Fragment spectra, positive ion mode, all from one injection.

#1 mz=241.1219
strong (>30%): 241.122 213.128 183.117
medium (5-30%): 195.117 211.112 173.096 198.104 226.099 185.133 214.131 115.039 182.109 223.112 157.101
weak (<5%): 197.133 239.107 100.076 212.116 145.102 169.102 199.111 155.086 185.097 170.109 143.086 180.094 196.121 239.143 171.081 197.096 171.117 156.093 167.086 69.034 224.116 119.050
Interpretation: The ion is C16H17O2+. RT 9.1 min.
Peaks: 241.122 C16H17O2+ precursor | 226.099 C15H14O2+• | 223.112 C16H15O+ loss of H2O | 213.128 C15H17O+ loss of CO | 211.112 C15H15O+ loss of CH2O | 198.104 C14H14O+• | 197.133 C15H17+ loss of CO2 | 197.096 C14H13O+ loss of C2H4O | 195.117 C15H15+ loss of CH2O2 | 185.133 C14H17+ loss of C2O2 | 185.097 C13H13O+ loss of C3H4O | 183.117 C14H15+ loss of C2H2O2 | 182.109 C14H14+• | 173.096 C12H13O+ loss of C4H4O | 171.117 C13H15+ loss of C3H2O2 | 171.081 C12H11O+ loss of C4H6O | 169.102 C13H13+ loss of C3H4O2 | 167.086 C13H11+ loss of C3H6O2 | 157.101 C12H13+ loss of C4H4O2 | 155.086 C12H11+ loss of C4H6O2 | 145.102 C11H13+ loss of C5H4O2 | 143.086 C11H11+ loss of C5H6O2 | 69.034 C4H5O+ loss of C12H12O

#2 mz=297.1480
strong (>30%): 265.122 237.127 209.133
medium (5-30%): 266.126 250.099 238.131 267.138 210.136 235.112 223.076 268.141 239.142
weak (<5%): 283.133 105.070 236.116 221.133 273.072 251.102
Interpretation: The ion is C19H21O3+. RT 9.2 min.
Peaks: 283.133 C18H19O3+ loss of CH2 | 267.138 C18H19O2+ loss of CH2O | 265.122 C18H17O2+ loss of CH4O | 250.099 C17H14O2+• | 237.127 C17H17O+ loss of C2H4O2 | 235.112 C17H15O+ loss of C2H6O2 | 223.076 C15H11O2+ loss of C4H10O | 209.133 C16H17+ loss of C3H4O3 | 105.070 C8H9+ loss of C11H12O3

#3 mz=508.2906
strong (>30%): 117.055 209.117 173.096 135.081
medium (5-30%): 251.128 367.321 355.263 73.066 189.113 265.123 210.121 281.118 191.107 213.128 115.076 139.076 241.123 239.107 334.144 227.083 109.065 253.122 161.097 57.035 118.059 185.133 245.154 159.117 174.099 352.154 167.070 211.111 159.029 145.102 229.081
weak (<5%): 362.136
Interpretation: C27H42NO8+; most likely C27H38O8 as [M+NH4]+. No structure assigned. Class: Benzene and substituted derivatives. RT 9.0 min.
Peaks: 355.263 C24H35O2+ loss of C3H7NO6 | 265.123 C18H17O2+ | 253.122 C17H17O2+ | 251.128 C14H19O4+ | 245.154 C16H21O2+ | 241.123 C16H17O2+ | 239.107 C16H15O2+ | 213.128 C15H17O+ | 209.117 C12H17O3+ | 191.107 C12H15O2+ | 189.113 C9H17O4+ | 185.133 C14H17+ | 173.096 C12H13O+ | 161.097 C11H13O+ | 159.117 C12H15+ | 159.029 C6H7O5+ | 145.102 C11H13+ | 139.076 C8H11O2+ | 135.081 C9H11O+ | 117.055 C5H9O3+ | 115.076 C6H11O2+ | 109.065 C7H9O+ | 73.066 C4H9O+ | 57.035 C3H5O+

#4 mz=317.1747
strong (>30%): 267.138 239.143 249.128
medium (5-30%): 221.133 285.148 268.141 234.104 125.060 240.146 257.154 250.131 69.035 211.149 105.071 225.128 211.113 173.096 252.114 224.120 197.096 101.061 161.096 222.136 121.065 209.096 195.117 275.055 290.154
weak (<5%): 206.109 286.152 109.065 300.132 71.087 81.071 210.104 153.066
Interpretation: C19H25O4+; most likely C19H24O4 as [M+H]+. No structure assigned. RT 9.0 min.
Peaks: 285.148 C18H21O3+ loss of CH4O | 267.138 C18H19O2+ loss of CH6O2 | 257.154 C17H21O2+ loss of C2H4O2 | 249.128 C18H17O+ loss of CH8O3 | 239.143 C17H19O+ loss of C2H6O3 | 234.104 C17H14O+• | 225.128 C16H17O+ loss of C3H8O3 | 221.133 C17H17+ loss of C2H8O4 | 211.149 C16H19+ loss of C3H6O4 | 211.113 C15H15O+ loss of C4H10O3 | 197.096 C14H13O+ loss of C5H12O3 | 195.117 C15H15+ loss of C4H10O4 | 173.096 C12H13O+ loss of C7H12O3 | 161.096 C11H13O+ loss of C8H12O3 | 125.060 C7H9O2+ loss of C12H16O2 | 121.065 C8H9O+ loss of C11H16O3 | 109.065 C7H9O+ | 105.071 C8H9+ | 101.061 C5H9O2+ | 81.071 C6H9+ | 71.087 C5H11+ | 69.035 C4H5O+

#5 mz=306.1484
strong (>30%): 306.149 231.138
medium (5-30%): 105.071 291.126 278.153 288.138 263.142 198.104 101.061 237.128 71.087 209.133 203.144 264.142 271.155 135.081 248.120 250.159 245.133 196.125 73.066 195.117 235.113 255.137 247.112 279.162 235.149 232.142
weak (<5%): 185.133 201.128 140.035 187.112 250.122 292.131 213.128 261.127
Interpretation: Formula only (level 4): ion C20H20NO2+; adduct uncertain. RT 9.1 min.
Peaks: 306.149 C20H20NO2+ precursor | 291.126 C19H17NO2+• | 288.138 C20H18NO+ loss of H2O | 250.159 C18H20N+ loss of C2O2 | 248.120 C18H16O+• | 247.112 C18H15O+ loss of C2H5NO | 245.133 C19H17+ loss of CH3NO2 | 237.128 C17H17O+ loss of C3H3NO | 235.149 C18H19+ loss of C2HNO2 | 235.113 C17H15O+ loss of C3H5NO | 213.128 C15H17O+ loss of C5H3NO | 209.133 C16H17+ loss of C4H3NO2 | 201.128 C14H17O+ loss of C6H3NO | 198.104 C14H14O+• | 196.125 C15H16+• | 195.117 C15H15+ loss of C5H5NO2 | 187.112 C13H15O+ loss of C7H5NO | 185.133 C14H17+ loss of C6H3NO2 | 135.081 C9H11O+ loss of C11H9NO | 105.071 C8H9+ | 101.061 C5H9O2+ | 73.066 C4H9O+ | 71.087 C5H11+

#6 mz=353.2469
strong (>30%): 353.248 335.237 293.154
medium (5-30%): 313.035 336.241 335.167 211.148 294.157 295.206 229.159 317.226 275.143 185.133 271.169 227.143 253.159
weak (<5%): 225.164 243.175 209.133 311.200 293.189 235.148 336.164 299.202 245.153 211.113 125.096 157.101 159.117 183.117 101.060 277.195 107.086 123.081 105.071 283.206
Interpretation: The ion is C24H33O2+. Possibly formed in the source. RT 9.1 min.
Peaks: 353.248 C24H33O2+ precursor | 335.237 C24H31O+ loss of H2O | 317.226 C24H29+ loss of 2 H2O | 299.202 C20H27O2+ loss of C4H6 | 295.206 C21H27O+ loss of C3H6O | 283.206 C20H27O+ loss of C4H6O | 277.195 C21H25+ loss of C3H8O2 | 271.169 C18H23O2+ loss of C6H10 | 253.159 C18H21O+ loss of C6H12O | 243.175 C17H23O+ loss of C7H10O | 229.159 C16H21O+ loss of C8H12O | 227.143 C16H19O+ loss of C8H14O | 225.164 C17H21+ loss of C7H12O2 | 211.148 C16H19+ loss of C8H14O2 | 211.113 C15H15O+ loss of C9H18O | 209.133 C16H17+ loss of C8H16O2 | 185.133 C14H17+ loss of C10H16O2 | 183.117 C14H15+ loss of C10H18O2 | 159.117 C12H15+ loss of C12H18O2 | 157.101 C12H13+ loss of C12H20O2 | 125.096 C8H13O+ | 123.081 C8H11O+ | 107.086 C8H11+ | 105.071 C8H9+ | 101.060 C5H9O2+

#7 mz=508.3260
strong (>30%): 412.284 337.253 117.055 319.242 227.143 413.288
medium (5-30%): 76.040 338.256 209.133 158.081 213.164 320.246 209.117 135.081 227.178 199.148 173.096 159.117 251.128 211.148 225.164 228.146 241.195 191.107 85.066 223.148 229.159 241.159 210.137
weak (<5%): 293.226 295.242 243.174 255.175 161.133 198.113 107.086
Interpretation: C28H46NO7+; most likely C28H45NO7 as [M+H]+. No structure assigned. RT 9.2 min.
Peaks: 412.284 C26H38NO3+ loss of C2H8O4 | 295.242 C22H31+ | 255.175 C18H23O+ | 251.128 C14H19O4+ | 241.159 C17H21O+ | 229.159 C16H21O+ | 227.143 C16H19O+ | 225.164 C17H21+ | 223.148 C17H19+ | 213.164 C16H21+ | 211.148 C16H19+ | 209.133 C16H17+ | 199.148 C15H19+ | 198.113 C10H16NO3+ | 191.107 C12H15O2+ | 173.096 C12H13O+ | 161.133 C12H17+ | 159.117 C12H15+ | 158.081 C7H12NO3+ | 135.081 C9H11O+ | 117.055 C5H9O3+ | 107.086 C8H11+ | 85.066 C5H9O+ | 76.040 C2H6NO2+

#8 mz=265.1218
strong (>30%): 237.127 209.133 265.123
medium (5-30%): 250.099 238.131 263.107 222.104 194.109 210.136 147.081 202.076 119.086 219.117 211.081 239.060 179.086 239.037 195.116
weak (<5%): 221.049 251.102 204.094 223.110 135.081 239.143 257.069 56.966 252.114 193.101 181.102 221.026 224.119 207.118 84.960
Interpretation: The ion is C18H17O2+. Possibly formed in the source. RT 9.2 min.
Peaks: 265.123 C18H17O2+ precursor | 250.099 C17H14O2+• | 237.127 C17H17O+ loss of CO | 222.104 C16H14O+• | 219.117 C17H15+ loss of CH2O2 | 209.133 C16H17+ loss of C2O2 | 194.109 C15H14+• | 179.086 C14H11+ loss of C4H6O2 | 147.081 C10H11O+ loss of C8H6O | 135.081 C9H11O+ loss of C9H6O | 119.086 C9H11+ loss of C9H6O2

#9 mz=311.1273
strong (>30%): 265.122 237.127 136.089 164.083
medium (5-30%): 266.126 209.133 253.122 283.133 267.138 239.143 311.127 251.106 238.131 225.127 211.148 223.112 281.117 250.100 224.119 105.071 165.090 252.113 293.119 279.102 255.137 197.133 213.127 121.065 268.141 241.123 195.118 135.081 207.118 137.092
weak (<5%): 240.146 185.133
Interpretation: The ion is C19H19O4+. RT 9.2 min.
Peaks: 311.127 C19H19O4+ precursor | 293.119 C19H17O3+ loss of H2O | 281.117 C18H17O3+ loss of CH2O | 279.102 C18H15O3+ loss of CH4O | 267.138 C18H19O2+ loss of CO2 | 265.122 C18H17O2+ loss of CH2O2 | 250.100 C17H14O2+• | 241.123 C16H17O2+ loss of C3H2O2 | 239.143 C17H19O+ loss of C2O3 | 237.127 C17H17O+ loss of C2H2O3 | 225.127 C16H17O+ loss of C3H2O3 | 223.112 C16H15O+ loss of C3H4O3 | 211.148 C16H19+ loss of C3O4 | 209.133 C16H17+ loss of C3H2O4 | 207.118 C16H15+ loss of C3H4O4 | 197.133 C15H17+ loss of C4H2O4 | 195.118 C15H15+ loss of C4H4O4 | 164.083 C10H12O2+• | 136.089 C9H12O+• | 135.081 C9H11O+ loss of C10H8O3 | 121.065 C8H9O+ loss of C11H10O3 | 105.071 C8H9+

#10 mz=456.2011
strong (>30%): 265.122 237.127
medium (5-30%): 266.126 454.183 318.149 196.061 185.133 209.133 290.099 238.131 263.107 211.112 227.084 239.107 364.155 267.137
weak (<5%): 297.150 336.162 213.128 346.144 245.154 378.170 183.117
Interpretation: The ion is C25H30NO7+. RT 9.0 min.
Peaks: 364.155 C22H22NO4+ loss of C3H8O3 | 336.162 C21H22NO3+ loss of C4H8O4 | 318.149 C21H20NO2+ loss of C4H10O5 | 297.150 C19H21O3+ loss of C6H9NO4 | 265.122 C18H17O2+ loss of C7H13NO5 | 263.107 C18H15O2+ loss of C7H15NO5 | 239.107 C16H15O2+ | 237.127 C17H17O+ | 211.112 C15H15O+ | 209.133 C16H17+ | 196.061 C9H10NO4+ | 185.133 C14H17+

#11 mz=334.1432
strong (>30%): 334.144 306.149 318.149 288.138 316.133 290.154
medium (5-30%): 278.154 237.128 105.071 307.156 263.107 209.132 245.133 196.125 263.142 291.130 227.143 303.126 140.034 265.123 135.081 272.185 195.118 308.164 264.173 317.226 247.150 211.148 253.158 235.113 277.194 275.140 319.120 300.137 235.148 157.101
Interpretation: The ion is C21H20NO3+. RT 9.1 min.
Peaks: 334.144 C21H20NO3+ precursor | 319.120 C20H17NO3+• | 316.133 C21H18NO2+ loss of H2O | 306.149 C20H20NO2+ loss of CO | 303.126 C20H17NO2+• | 290.154 C20H20NO+ loss of CO2 | 288.138 C20H18NO+ loss of CH2O2 | 278.154 C19H20NO+ loss of C2O2 | 265.123 C18H17O2+ loss of C3H3NO | 263.107 C18H15O2+ loss of C3H5NO | 245.133 C19H17+ loss of C2H3NO3 | 237.128 C17H17O+ loss of C4H3NO2 | 235.148 C18H19+ loss of C3HNO3 | 235.113 C17H15O+ loss of C4H5NO2 | 209.132 C16H17+ loss of C5H3NO3 | 196.125 C15H16+• | 195.118 C15H15+ loss of C6H5NO3 | 157.101 C12H13+ loss of C9H7NO3 | 140.034 C6H6NO3+ loss of C15H14 | 135.081 C9H11O+ loss of C12H9NO2 | 105.071 C8H9+

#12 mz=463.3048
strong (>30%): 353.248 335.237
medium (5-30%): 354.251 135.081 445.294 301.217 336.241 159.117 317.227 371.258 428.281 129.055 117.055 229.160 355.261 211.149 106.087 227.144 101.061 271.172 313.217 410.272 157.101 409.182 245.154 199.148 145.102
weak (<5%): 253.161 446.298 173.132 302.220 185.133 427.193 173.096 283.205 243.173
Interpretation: The ion is C27H43O6+. RT 9.0 min.
Peaks: 371.258 C24H35O3+ loss of C3H8O3 | 353.248 C24H33O2+ loss of C3H10O4 | 335.237 C24H31O+ loss of C3H12O5 | 317.227 C24H29+ loss of C3H14O6 | 313.217 C21H29O2+ loss of C6H14O4 | 301.217 C20H29O2+ loss of C7H14O4 | 283.205 C20H27O+ loss of C7H16O5 | 245.154 C16H21O2+ | 229.160 C16H21O+ | 227.144 C16H19O+ | 211.149 C16H19+ | 199.148 C15H19+ | 185.133 C14H17+ | 173.132 C13H17+ | 173.096 C12H13O+ | 159.117 C12H15+ | 157.101 C12H13+ | 145.102 C11H13+ | 135.081 C9H11O+ | 129.055 C6H9O3+ | 117.055 C5H9O3+ | 101.061 C5H9O2+

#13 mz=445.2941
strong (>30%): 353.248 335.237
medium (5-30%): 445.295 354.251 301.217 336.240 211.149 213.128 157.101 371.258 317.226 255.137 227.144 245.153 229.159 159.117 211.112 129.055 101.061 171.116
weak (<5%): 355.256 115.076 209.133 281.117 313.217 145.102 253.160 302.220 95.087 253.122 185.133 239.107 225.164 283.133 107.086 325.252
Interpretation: Ion formula probably C27H41O5+. Possibly formed in the source. Co-elutes with scan 12, which gives this ion as a fragment: possibly formed in the source. RT 9.0 min.
Peaks: 445.295 C27H41O5+ precursor | 371.258 C24H35O3+ loss of C3H6O2 | 353.248 C24H33O2+ loss of C3H8O3 | 335.237 C24H31O+ loss of C3H10O4 | 313.217 C21H29O2+ loss of C6H12O3 | 301.217 C20H29O2+ loss of C7H12O3 | 253.160 C18H21O+ loss of C9H20O4 | 239.107 C16H15O2+ | 229.159 C16H21O+ | 227.144 C16H19O+ | 213.128 C15H17O+ | 211.149 C16H19+ | 211.112 C15H15O+ | 209.133 C16H17+ | 185.133 C14H17+ | 159.117 C12H15+ | 157.101 C12H13+ | 145.102 C11H13+ | 129.055 C6H9O3+ | 115.076 C6H11O2+ | 101.061 C5H9O2+ | 95.087 C7H11+

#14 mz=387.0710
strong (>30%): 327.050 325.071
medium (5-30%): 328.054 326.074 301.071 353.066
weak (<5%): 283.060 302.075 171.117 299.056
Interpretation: C19H15O9+; most likely C19H14O9 as [M+H]+. No structure assigned. RT 9.1 min.
Peaks: 327.050 C17H11O7+ loss of C2H4O2 | 325.071 C18H13O6+ loss of CH2O3 | 301.071 C16H13O6+ loss of C3H2O3 | 283.060 C16H11O5+ loss of C3H4O4
Structure candidates for C19H14O9 [M+H]+, most likely first: 0.12 Stictic acid, COc1cc(C)c2c(c1C=O)Oc1c(c(C)c(O)c3c1C(O)OC3=O)OC2=O | 0.88 none of these

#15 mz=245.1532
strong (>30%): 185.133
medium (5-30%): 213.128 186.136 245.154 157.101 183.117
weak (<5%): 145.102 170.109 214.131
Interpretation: The ion is C16H21O2+. Possibly formed in the source. RT 9.1 min.
Peaks: 245.154 C16H21O2+ precursor | 213.128 C15H17O+ loss of CH4O | 185.133 C14H17+ loss of C2H4O2 | 183.117 C14H15+ loss of C2H6O2 | 157.101 C12H13+ loss of C4H8O2 | 145.102 C11H13+ loss of C5H8O2

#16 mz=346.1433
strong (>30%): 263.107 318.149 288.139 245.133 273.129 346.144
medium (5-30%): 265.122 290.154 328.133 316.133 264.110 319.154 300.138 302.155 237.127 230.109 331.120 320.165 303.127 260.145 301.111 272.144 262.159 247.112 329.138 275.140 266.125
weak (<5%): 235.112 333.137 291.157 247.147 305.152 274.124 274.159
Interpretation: The ion is C22H20NO3+. Another ion of the same compound would help confirm this. RT 9.1 min.
Peaks: 346.144 C22H20NO3+ precursor | 328.133 C22H18NO2+ loss of H2O | 318.149 C21H20NO2+ loss of CO | 302.155 C21H20NO+ loss of CO2 | 300.138 C21H18NO+ loss of CH2O2 | 290.154 C20H20NO+ loss of C2O2 | 288.139 C20H18NO+ loss of C2H2O2 | 273.129 C20H17O+ loss of C2H3NO2 | 272.144 C20H18N+ loss of C2H2O3 | 265.122 C18H17O2+ loss of C4H3NO | 263.107 C18H15O2+ loss of C4H5NO | 262.159 C19H20N+ loss of C3O3 | 260.145 C19H18N+ loss of C3H2O3 | 247.112 C18H15O+ loss of C4H5NO2 | 245.133 C19H17+ loss of C3H3NO3 | 235.112 C17H15O+ loss of C5H5NO2

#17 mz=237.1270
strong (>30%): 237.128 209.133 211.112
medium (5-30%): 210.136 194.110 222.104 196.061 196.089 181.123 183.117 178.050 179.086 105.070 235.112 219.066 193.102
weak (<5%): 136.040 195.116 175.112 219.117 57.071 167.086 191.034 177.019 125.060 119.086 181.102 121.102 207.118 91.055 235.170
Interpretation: Ion formula probably C17H17O+. Possibly formed in the source. RT 9.1 min.
Peaks: 237.128 C17H17O+ precursor | 222.104 C16H14O+• | 219.117 C17H15+ loss of H2O | 211.112 C15H15O+ loss of C2H2 | 209.133 C16H17+ loss of CO | 194.110 C15H14+• | 193.102 C15H13+ loss of C2H4O | 183.117 C14H15+ loss of C3H2O | 179.086 C14H11+ loss of C3H6O | 167.086 C13H11+ loss of C4H6O | 105.070 C8H9+ loss of C9H8O | 57.071 C4H9+ loss of C13H8O

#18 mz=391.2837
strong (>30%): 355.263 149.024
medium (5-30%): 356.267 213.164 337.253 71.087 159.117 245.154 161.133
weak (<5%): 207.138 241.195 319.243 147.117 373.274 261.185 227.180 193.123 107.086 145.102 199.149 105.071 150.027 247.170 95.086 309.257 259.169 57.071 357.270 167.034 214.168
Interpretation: The ion is C24H39O4+. RT 8.9 min.
Peaks: 373.274 C24H37O3+ loss of H2O | 355.263 C24H35O2+ loss of 2 H2O | 337.253 C24H33O+ loss of 3 H2O | 319.243 C24H31+ loss of H8O4 | 261.185 C17H25O2+ loss of C7H14O2 | 245.154 C16H21O2+ loss of C8H18O2 | 227.180 C17H23+ loss of C7H16O4 | 213.164 C16H21+ loss of C8H18O4 | 207.138 C13H19O2+ loss of C11H20O2 | 193.123 C12H17O2+ loss of C12H22O2 | 161.133 C12H17+ | 159.117 C12H15+ | 149.024 C8H5O3+ | 147.117 C11H15+ | 145.102 C11H13+ | 107.086 C8H11+ | 71.087 C5H11+

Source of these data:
Organism or sample type: Fusarium fujikuroi
Mass spectrometer: Q Exactive
Treatment: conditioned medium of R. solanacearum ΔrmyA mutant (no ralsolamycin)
Medium: low-nitrogen ICI medium (6 mM NH4NO3)
Material: culture extract
Title: Fusarium
Accession: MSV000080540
